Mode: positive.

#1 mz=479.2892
peak 109.101 I=40.8 C8H13+ / peak 139.087 I=81.8 C7H11N2O+ / peak 164.071 I=32.2 C9H10NO2+ / peak 181.097 I=31.9 C9H13N2O2+ / peak 183.076 I=52.6 C8H11N2O3+ / peak 193.098 I=41.1 C10H13N2O2+ / peak 211.148 I=29.1 C16H19+ / peak 253.195 I=60.1 C19H25+ / peak 263.179 I=46.7 C20H23+ / peak 279.174 I=30.7 C20H23O+ / peak 281.190 I=49.7 C20H25O+ (C9H14N2O3 lost) / peak 443.269 I=31.5 / peak 461.279 I=52.4 / peak 479.290 I=100.0 C29H39N2O4+ (precursor)
Which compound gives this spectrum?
Level 3: C29H38N2O4 | [M+H]+ | Ikarugamycin or isomer | C1=CC(=O)c2c(O)[nH]c(c2O)CCCNC(=O)C=CCC2C1CC1C2C=CC2C(CC)C(C)CC21. RT = 513 s

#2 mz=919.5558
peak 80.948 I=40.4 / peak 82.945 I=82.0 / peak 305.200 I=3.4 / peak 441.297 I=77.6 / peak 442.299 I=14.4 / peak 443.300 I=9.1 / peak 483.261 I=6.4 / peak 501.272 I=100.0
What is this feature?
Unknown. RT = 517 s

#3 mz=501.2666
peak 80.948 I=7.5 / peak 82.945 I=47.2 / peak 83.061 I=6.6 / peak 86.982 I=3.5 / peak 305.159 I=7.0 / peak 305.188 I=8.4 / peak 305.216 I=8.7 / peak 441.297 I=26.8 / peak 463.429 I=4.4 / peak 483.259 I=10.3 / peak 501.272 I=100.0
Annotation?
No confident match or formula. RT = 527 s

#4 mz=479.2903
peak 80.948 I=49.4 / peak 109.101 I=33.0 C8H13+ / peak 139.087 I=76.5 C7H11N2O+ / peak 149.023 I=48.4 / peak 164.070 I=30.5 C9H10NO2+ / peak 181.097 I=32.5 C9H13N2O2+ / peak 183.076 I=60.9 C8H11N2O3+ / peak 193.098 I=29.7 C10H13N2O2+ / peak 216.923 I=39.9 / peak 253.195 I=64.3 C19H25+ / peak 263.179 I=44.6 C20H23+ / peak 281.190 I=48.8 C20H25O+ (C9H14N2O3 lost) / peak 461.279 I=57.4 C29H37N2O3+ (H2O lost) / peak 479.290 I=100.0 C29H39N2O4+ (precursor)
Annotation?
[M+H]+ of C29H38N2O4. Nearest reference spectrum Ikarugamycin, C1=CC(=O)NCCCc2[nH]c(O)c(c2O)C(=O)C=CC2CC3C(C=CC4C(CC)C(C)CC43)C2C1; the fit is partial, so an isomer is as likely. RT = 531 s

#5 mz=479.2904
peak 109.101 I=34.9 C8H13+ / peak 139.087 I=64.9 C7H11N2O+ / peak 164.070 I=30.6 C9H10NO2+ / peak 181.097 I=33.7 C9H13N2O2+ / peak 183.076 I=51.0 C8H11N2O3+ / peak 193.098 I=30.3 C10H13N2O2+ / peak 211.148 I=24.3 C16H19+ / peak 253.195 I=60.3 C19H25+ / peak 263.179 I=37.9 C20H23+ / peak 279.174 I=25.5 C20H23O+ / peak 281.190 I=48.0 C20H25O+ (C9H14N2O3 lost) / peak 443.269 I=30.2 / peak 461.280 I=54.9 C29H37N2O3+ (H2O lost) / peak 479.290 I=100.0 C29H39N2O4+ (precursor)
What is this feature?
C29H38N2O4, [M+H]+: Ikarugamycin or an isomer (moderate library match). CCC1C(C)CC2C1C=CC1C3CC=CC(=O)NCCCc4[nH]c(O)c(c4O)C(=O)C=CC3CC12. RT = 537 s

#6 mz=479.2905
peak 109.101 I=36.3 C8H13+ / peak 139.087 I=71.1 C7H11N2O+ / peak 164.070 I=30.6 C9H10NO2+ / peak 181.097 I=35.7 C9H13N2O2+ / peak 183.076 I=51.0 C8H11N2O3+ / peak 193.098 I=27.9 C10H13N2O2+ / peak 211.148 I=23.0 C16H19+ / peak 253.195 I=59.4 C19H25+ / peak 263.179 I=42.4 C20H23+ / peak 279.174 I=31.2 C20H23O+ / peak 281.190 I=47.6 C20H25O+ (C9H14N2O3 lost) / peak 443.269 I=28.6 / peak 461.280 I=55.7 C29H37N2O3+ (H2O lost) / peak 479.290 I=100.0 C29H39N2O4+ (precursor)
Identity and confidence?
[M+H]+ of C29H38N2O4. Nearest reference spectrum Ikarugamycin, CCC1C(C)CC2C1C=CC1C3CC=CC(=O)NCCCc4[nH]c(O)c(c4O)C(=O)C=CC3CC12; the fit is partial, so an isomer is as likely. RT = 542 s

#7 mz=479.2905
peak 109.102 I=34.9 C8H13+ / peak 139.087 I=64.2 C7H11N2O+ / peak 164.071 I=30.8 C9H10NO2+ / peak 181.097 I=25.5 C9H13N2O2+ / peak 183.076 I=52.7 C8H11N2O3+ / peak 193.098 I=28.9 C10H13N2O2+ / peak 211.148 I=27.6 C16H19+ / peak 253.195 I=61.9 C19H25+ / peak 263.179 I=36.9 C20H23+ / peak 279.174 I=26.5 C20H23O+ / peak 281.190 I=48.3 C20H25O+ (C9H14N2O3 lost) / peak 443.269 I=32.2 / peak 461.279 I=54.2 C29H37N2O3+ (H2O lost) / peak 479.290 I=100.0 C29H39N2O4+ (precursor)
Identity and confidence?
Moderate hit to Ikarugamycin, CCC1C(C)CC2C1C=CC1C3CC=CC(=O)NCCCc4[nH]c(O)c(c4O)C(=O)C=CC3CC12; C29H38N2O4 as [M+H]+. The formula is firmer than the structure. RT = 547 s

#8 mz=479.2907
peak 109.101 I=39.8 C8H13+ / peak 139.087 I=68.8 C7H11N2O+ / peak 164.071 I=29.2 C9H10NO2+ / peak 181.097 I=32.0 C9H13N2O2+ / peak 183.076 I=48.6 C8H11N2O3+ / peak 193.099 I=26.1 / peak 211.148 I=26.0 / peak 253.195 I=51.5 C19H25+ / peak 263.179 I=48.1 C20H23+ / peak 279.174 I=31.0 C20H23O+ / peak 281.190 I=53.9 C20H25O+ (C9H14N2O3 lost) / peak 443.269 I=26.9 / peak 461.279 I=62.5 C29H37N2O3+ (H2O lost) / peak 479.290 I=100.0 C29H39N2O4+ (precursor)
Best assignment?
[M+H]+ of C29H38N2O4. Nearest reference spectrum Ikarugamycin, CCC1C(C)CC2C1C=CC1C3CC=CC(=O)NCCCc4[nH]c(O)c(c4O)C(=O)C=CC3CC12; the fit is partial, so an isomer is as likely. RT = 552 s

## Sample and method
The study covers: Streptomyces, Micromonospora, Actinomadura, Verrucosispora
Instrument: Q Exactive
Method: Q Exactive, C18, positive mode
Strain: PTE-070
Time: 7 days
Material: bacterial culture crude extract
Extract: ethyl acetate
Medium: medium A1
Title: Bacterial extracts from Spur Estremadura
